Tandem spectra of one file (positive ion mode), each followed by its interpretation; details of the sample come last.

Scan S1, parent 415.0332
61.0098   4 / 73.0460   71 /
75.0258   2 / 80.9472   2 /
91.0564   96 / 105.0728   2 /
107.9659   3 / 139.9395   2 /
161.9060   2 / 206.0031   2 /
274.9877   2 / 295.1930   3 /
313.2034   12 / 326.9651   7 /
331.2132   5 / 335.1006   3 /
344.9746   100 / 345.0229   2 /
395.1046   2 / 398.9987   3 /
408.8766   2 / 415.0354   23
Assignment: Unassigned. Eluted at 7.4 min.

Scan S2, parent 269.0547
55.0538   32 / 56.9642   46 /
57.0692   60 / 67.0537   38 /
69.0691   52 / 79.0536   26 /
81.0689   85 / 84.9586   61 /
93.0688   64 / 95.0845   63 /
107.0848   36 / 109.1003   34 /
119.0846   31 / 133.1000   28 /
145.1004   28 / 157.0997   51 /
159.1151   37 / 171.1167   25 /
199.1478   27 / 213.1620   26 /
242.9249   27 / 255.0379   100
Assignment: The ion is best explained as C11H13ClF3O2+. Eluted at 7.0 min.
Peaks: 255.0379 = C10H11ClF3O2+ | 145.1004 = C11H13+ | 133.1000 = C10H13+ | 119.0846 = C9H11+ | 109.1003 = C8H13+ | 107.0848 = C8H11+ | 95.0845 = C7H11+ | 93.0688 = C7H9+ | 81.0689 = C6H9+ | 79.0536 = C6H7+ | 69.0691 = C5H9+ | 67.0537 = C5H7+ | 57.0692 = C4H9+ | 55.0538 = C4H7+

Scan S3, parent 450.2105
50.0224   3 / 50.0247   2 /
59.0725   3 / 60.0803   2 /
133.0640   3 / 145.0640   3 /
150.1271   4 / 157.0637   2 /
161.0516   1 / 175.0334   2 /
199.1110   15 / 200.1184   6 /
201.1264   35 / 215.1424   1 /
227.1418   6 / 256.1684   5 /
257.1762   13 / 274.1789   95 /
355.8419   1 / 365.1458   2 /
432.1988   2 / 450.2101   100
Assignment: Likely formula C23H31NO8 ([M+H]+, ion C23H32NO8+). (p = 0.80). Eluted at 7.3 min.
Peaks: 450.2101 = C23H32NO8+ (precursor) | 274.1789 = C17H24NO2+ | 257.1762 = C17H23NO+• | 256.1684 = C17H22NO+ | 227.1418 = C16H19O+ | 201.1264 = C14H17O+ | 199.1110 = C14H15O+ | 150.1271 = C10H16N+
Candidates for C23H31NO8 [M+H]+, with the chance of each: C[N+]1([O-])CCC23CCCCC2C1Cc1ccc(OC2OC(C(=O)O)C(O)C(O)C2O)cc13 (in silico): 0.11 | CN1CCC23CCCCC2C1C(O)c1ccc(OC2OC(C(=O)O)C(O)C(O)C2O)cc13: 0.11 | none of these: 0.78

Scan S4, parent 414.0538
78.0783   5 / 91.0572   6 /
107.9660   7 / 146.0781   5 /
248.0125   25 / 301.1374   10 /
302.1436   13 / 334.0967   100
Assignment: Likely formula C17H17N3O4S2 ([M+Na]+, ion C17H17N3NaO4S2+). Another ion of the same compound would help confirm this. (p = 0.92). Eluted at 7.3 min.
Peaks: 334.0967 = C17H17N3NaOS+ | 91.0572 = C4H11S+

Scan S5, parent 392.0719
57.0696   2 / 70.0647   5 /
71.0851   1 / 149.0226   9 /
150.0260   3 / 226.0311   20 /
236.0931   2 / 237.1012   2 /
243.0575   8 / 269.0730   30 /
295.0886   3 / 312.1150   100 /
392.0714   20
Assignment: Likely formula C17H17N3O4S2 ([M+H]+, ion C17H18N3O4S2+). (p = 0.99). Eluted at 7.3 min.
Peaks: 392.0714 = C17H18N3O4S2+ (precursor) | 312.1150 = C17H18N3OS+ | 269.0730 = C15H13N2OS+ | 243.0575 = C13H11N2OS+ | 149.0226 = C8H5O3+ | 70.0647 = C4H8N+
Candidates for C17H17N3O4S2 [M+H]+, with the chance of each: O=S(=O)(O)Oc1ccc2c(c1)Sc1ccccc1C(N1CCNCC1)=N2 (in silico): 0.22 | none of these: 0.78

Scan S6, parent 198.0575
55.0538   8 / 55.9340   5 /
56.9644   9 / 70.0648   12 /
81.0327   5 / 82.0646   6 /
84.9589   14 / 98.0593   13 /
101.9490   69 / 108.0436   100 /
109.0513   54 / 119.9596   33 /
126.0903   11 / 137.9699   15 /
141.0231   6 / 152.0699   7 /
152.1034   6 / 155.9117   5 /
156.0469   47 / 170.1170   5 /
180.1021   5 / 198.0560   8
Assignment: The ion is C9H12NO2S+. (p = 0.99). Eluted at 7.0 min.
Peaks: 198.0560 = C9H12NO2S+ (precursor) | 156.0469 = C7H10NOS+ | 152.0699 = C8H10NO2+ | 126.0903 = C7H12NO+ | 109.0513 = C6H7NO+• | 108.0436 = C6H6NO+ | 98.0593 = C5H8NO+ | 82.0646 = C5H8N+ | 81.0327 = C5H5O+ | 70.0648 = C4H8N+ | 55.0538 = C4H7+

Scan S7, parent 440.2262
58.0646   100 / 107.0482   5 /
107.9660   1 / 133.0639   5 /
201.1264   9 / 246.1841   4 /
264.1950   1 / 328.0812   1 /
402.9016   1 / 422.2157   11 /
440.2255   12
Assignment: The ion is C22H34NO8+. (p = 0.99). Eluted at 7.1 min.
Peaks: 440.2255 = C22H34NO8+ (precursor) | 422.2157 = C22H32NO7+ | 201.1264 = C14H17O+ | 133.0639 = C9H9O+ | 107.0482 = C7H7O+ | 58.0646 = C3H8N+

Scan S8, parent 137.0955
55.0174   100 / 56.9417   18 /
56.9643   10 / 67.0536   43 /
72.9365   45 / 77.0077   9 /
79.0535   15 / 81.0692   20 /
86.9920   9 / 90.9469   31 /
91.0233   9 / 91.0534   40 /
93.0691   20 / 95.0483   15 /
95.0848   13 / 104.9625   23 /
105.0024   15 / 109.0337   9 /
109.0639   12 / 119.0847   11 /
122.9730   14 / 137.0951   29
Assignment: The ion is C9H13O+. Another ion of the same compound would help confirm this. (p = 0.98). Eluted at 7.0 min.
Peaks: 137.0951 = C9H13O+ (precursor) | 119.0847 = C9H11+ | 109.0639 = C7H9O+ | 95.0848 = C7H11+ | 95.0483 = C6H7O+ | 93.0691 = C7H9+ | 91.0534 = C7H7+ | 81.0692 = C6H9+ | 79.0535 = C6H7+ | 67.0536 = C5H7+ | 55.0174 = C3H3O+

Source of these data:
Source: Homo sapiens
MS platform: Orbitrap Fusion Lumos
Group: suite 2 material A
Method: C18 HSS T3, positive mode
Material: plasma (NIST RM 8231 suite)
Extract: cold ethanol protein precipitation
Project: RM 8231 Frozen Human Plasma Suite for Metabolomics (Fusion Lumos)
